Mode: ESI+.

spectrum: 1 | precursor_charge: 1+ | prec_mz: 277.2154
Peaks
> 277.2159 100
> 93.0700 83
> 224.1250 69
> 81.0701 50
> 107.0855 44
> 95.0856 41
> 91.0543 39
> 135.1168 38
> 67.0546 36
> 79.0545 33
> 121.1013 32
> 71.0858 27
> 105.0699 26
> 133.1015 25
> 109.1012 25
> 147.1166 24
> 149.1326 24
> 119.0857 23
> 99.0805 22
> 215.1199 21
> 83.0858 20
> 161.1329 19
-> Composition C18H29O2+; not identified further. Confidence 0.97. Retention 4.8 min.
Peak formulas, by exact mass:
- 277.2159: C18H29O2+ (precursor)
- 161.1329: C12H17+
- 149.1326: C11H17+
- 147.1166: C11H15+
- 135.1168: C10H15+
- 119.0857: C9H11+
- 109.1012: C8H13+
- 107.0855: C8H11+
- 105.0699: C8H9+
- 99.0805: C6H11O+
- 95.0856: C7H11+
- 93.0700: C7H9+
- 91.0543: C7H7+
- 83.0858: C6H11+
- 81.0701: C6H9+
- 79.0545: C6H7+
- 71.0858: C5H11+
- 67.0546: C5H7+

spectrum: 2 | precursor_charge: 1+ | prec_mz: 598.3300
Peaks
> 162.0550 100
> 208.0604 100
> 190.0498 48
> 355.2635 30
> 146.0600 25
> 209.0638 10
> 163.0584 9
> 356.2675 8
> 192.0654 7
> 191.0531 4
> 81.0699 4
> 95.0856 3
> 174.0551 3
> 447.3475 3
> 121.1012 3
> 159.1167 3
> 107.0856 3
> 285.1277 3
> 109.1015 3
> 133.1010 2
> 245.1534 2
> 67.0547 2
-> Not annotated. Retention 4.8 min.

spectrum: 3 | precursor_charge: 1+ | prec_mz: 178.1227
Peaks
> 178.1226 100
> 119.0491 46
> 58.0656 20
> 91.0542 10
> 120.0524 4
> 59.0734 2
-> Composition C11H16NO+; not identified further. Confidence 1.00. Retention 4.9 min.
Peak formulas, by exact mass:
- 178.1226: C11H16NO+ (precursor)
- 119.0491: C8H7O+ loss of C3H9N
- 91.0542: C7H7+ loss of C4H9NO
- 58.0656: C3H8N+
Structure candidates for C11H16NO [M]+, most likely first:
- (3-formylphenyl)methyl-trimethylazanium, C[N+](C)(C)Cc1cccc(C=O)c1, p=34%
- (2-formylphenyl)methyl-trimethylazanium, C[N+](C)(C)Cc1ccccc1C=O, p=27%
- trimethyl(phenacyl)azanium, C[N+](C)(C)CC(=O)c1ccccc1, p=16%
- (4-formylphenyl)methyl-trimethylazanium, C[N+](C)(C)Cc1ccc(C=O)cc1, p=4%
- other, p=19%

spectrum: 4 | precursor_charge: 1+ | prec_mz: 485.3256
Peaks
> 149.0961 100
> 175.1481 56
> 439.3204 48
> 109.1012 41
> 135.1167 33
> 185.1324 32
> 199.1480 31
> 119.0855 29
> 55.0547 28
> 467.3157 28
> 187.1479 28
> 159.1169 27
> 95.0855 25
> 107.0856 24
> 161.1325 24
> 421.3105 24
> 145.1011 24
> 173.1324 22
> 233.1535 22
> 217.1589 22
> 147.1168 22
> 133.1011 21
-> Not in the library, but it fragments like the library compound (C=C(C)C1CCC2(C(=O)O)CCC3(C)C(CCC4C5(C)CCC(=O)C(C)(C)C5C(O)CC43C)C12) offset by +13.9793 = +O -H2. Likely C30H44O5, observed as [M+H]+. The scaffold is a hypothesis. Retention 4.9 min.
Peak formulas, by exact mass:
- 467.3157: C30H43O4+ loss of H2O
- 421.3105: C29H41O2+ loss of CH2O2 + H2O
- 233.1535: C15H21O2+
- 217.1589: C15H21O+
- 199.1480: C15H19+
- 187.1479: C14H19+
- 185.1324: C14H17+
- 175.1481: C13H19+
- 173.1324: C13H17+
- 161.1325: C12H17+
- 159.1169: C12H15+
- 149.0961: C10H13O+
- 147.1168: C11H15+
- 145.1011: C11H13+
- 135.1167: C10H15+
- 119.0855: C9H11+
- 109.1012: C8H13+
- 107.0856: C8H11+
- 95.0855: C7H11+

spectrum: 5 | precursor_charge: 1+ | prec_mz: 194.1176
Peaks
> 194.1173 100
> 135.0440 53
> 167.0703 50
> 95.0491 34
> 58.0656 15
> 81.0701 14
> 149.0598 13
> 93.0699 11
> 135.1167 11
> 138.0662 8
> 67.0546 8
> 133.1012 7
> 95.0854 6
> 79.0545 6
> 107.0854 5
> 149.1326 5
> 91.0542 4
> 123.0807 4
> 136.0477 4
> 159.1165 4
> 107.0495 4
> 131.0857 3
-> Composition C11H16NO2+; not identified further. Confidence 0.97. Retention 4.9 min.
Peak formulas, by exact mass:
- 194.1173: C11H16NO2+ (precursor)
- 149.0598: C9H9O2+ loss of C2H7N
- 135.1167: C10H15+ loss of CHNO2
- 135.0440: C8H7O2+ loss of C3H9N
- 131.0857: C10H11+ loss of CH5NO2
- 123.0807: C8H11O+ loss of C3H5NO
- 107.0854: C8H11+ loss of C3H5NO2
- 107.0495: C7H7O+ loss of C4H9NO
- 95.0854: C7H11+ loss of C4H5NO2
- 95.0491: C6H7O+ loss of C5H9NO
- 93.0699: C7H9+
- 91.0542: C7H7+
- 81.0701: C6H9+
- 79.0545: C6H7+
- 67.0546: C5H7+
- 58.0656: C3H8N+

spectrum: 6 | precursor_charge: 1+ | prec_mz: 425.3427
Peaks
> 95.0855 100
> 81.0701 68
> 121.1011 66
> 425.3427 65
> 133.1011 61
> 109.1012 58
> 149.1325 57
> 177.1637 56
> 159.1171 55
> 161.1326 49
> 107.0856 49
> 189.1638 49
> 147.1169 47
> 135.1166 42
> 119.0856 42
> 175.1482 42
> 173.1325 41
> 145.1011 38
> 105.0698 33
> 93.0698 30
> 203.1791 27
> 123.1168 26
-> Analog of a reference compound (CC(=CCCC(C)C1CCC2(C)C3=CCC4C(C)(C)C(=O)CCC4(C)C3CCC12C)C(=O)O); mass difference -30.0106, -CH2O. Formula C29H44O2, [M+H]+. Treat the relationship as a lead only. Retention 4.9 min.
Peak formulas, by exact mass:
- 425.3427: C29H45O2+ (precursor)
- 203.1791: C15H23+
- 189.1638: C14H21+
- 177.1637: C13H21+
- 175.1482: C13H19+
- 173.1325: C13H17+
- 161.1326: C12H17+
- 159.1171: C12H15+
- 149.1325: C11H17+
- 147.1169: C11H15+
- 145.1011: C11H13+
- 135.1166: C10H15+
- 123.1168: C9H15+
- 119.0856: C9H11+
- 109.1012: C8H13+
- 107.0856: C8H11+
- 105.0698: C8H9+
- 95.0855: C7H11+
- 93.0698: C7H9+
- 81.0701: C6H9+

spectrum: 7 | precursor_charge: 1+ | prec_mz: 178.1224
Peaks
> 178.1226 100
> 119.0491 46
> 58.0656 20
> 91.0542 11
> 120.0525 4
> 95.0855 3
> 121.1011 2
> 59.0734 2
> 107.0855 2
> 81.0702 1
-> Composition C11H16NO+; not identified further. Confidence 1.00. Retention 5.0 min.
Peak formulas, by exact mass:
- 178.1226: C11H16NO+ (precursor)
- 119.0491: C8H7O+ loss of C3H9N
- 95.0855: C7H11+ loss of C4H5NO
- 91.0542: C7H7+ loss of C4H9NO
- 58.0656: C3H8N+
Structure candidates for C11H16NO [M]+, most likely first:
- (3-formylphenyl)methyl-trimethylazanium, C[N+](C)(C)Cc1cccc(C=O)c1, p=34%
- (2-formylphenyl)methyl-trimethylazanium, C[N+](C)(C)Cc1ccccc1C=O, p=27%
- trimethyl(phenacyl)azanium, C[N+](C)(C)CC(=O)c1ccccc1, p=16%
- (4-formylphenyl)methyl-trimethylazanium, C[N+](C)(C)Cc1ccc(C=O)cc1, p=4%
- other, p=19%

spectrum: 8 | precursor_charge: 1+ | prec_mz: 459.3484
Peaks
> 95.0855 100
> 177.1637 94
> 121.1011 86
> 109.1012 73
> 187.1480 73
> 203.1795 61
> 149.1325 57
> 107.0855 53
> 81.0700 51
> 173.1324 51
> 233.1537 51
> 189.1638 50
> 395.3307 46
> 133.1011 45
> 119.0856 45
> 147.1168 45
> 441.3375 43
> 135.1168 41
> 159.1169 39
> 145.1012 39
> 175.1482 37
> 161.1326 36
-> Ion C29H47O4+, likely [M+H]+ of C29H46O4; structure open. Confidence 0.95. Retention 5.0 min.
Peak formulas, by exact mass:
- 441.3375: C29H45O3+ loss of H2O
- 395.3307: C28H43O+ loss of CH2O2 + H2O
- 233.1537: C15H21O2+
- 203.1795: C15H23+
- 189.1638: C14H21+
- 187.1480: C14H19+
- 177.1637: C13H21+
- 175.1482: C13H19+
- 173.1324: C13H17+
- 161.1326: C12H17+
- 159.1169: C12H15+
- 149.1325: C11H17+
- 147.1168: C11H15+
- 145.1012: C11H13+
- 135.1168: C10H15+
- 119.0856: C9H11+
- 109.1012: C8H13+
- 107.0855: C8H11+
- 95.0855: C7H11+
- 81.0700: C6H9+

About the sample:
Sample origin: Mus musculus
Instrument: Q Exactive
Preparation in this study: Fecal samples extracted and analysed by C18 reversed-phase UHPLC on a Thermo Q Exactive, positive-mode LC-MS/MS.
Sample: method: C18 RP UHPLC, Q Exactive, positive mode; time: before sleep disruption; treatment: sleep disruption; strain: C57BL/6N; latitude and longitude as deposited: 42.06 N, 87.67 W; material: feces; medium: regular chow diet
Dataset: ONR MouseStudy
Keywords: Sleep Disruption
Accession: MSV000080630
